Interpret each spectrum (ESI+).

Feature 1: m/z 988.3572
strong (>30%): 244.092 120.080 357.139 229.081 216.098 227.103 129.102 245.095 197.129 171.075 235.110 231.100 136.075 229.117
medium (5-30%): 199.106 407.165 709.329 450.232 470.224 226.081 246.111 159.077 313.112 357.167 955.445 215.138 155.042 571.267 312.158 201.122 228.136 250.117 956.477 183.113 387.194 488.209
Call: Not annotated. RT 7.0 min.

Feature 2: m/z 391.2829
strong (>30%): 355.262 [C24H35O2+ (loss of 2 H2O)] 356.267 213.163 [C16H21+]
medium (5-30%): 133.102 161.133 [C12H17+] 157.100 [C12H13+] 159.115 [C12H15+] 147.116 [C11H15+] 299.198 319.246 215.179 [C16H23+] 134.106 186.139 [C14H18+•] 285.052 261.182 [C17H25O2+] 310.266 [C23H34+•] 145.100 [C11H13+] 337.243 247.170 [C16H23O2+] 273.191 189.167 227.183 195.141 193.119 373.281 173.129 340.259 189.133 313.217 189.092 230.903 295.242 [C22H31+ (loss of C2H8O4)] 325.104 100.965 246.156 281.221
Call: Composition C24H39O4+; not identified further. RT 6.9 min.

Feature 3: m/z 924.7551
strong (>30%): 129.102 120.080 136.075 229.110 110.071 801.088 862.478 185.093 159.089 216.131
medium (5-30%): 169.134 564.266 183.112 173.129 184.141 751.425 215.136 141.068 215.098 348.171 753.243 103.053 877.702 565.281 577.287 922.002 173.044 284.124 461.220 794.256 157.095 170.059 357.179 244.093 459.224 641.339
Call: Unassigned. RT 7.4 min.

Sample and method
Organism or sample type: Mus musculus
MS platform: maXis
Preparation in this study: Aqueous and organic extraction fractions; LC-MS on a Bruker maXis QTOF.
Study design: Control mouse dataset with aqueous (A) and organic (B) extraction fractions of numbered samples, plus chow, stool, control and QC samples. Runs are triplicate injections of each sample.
Run details: extract: aqueous
Dataset: Mouse dataset
Repository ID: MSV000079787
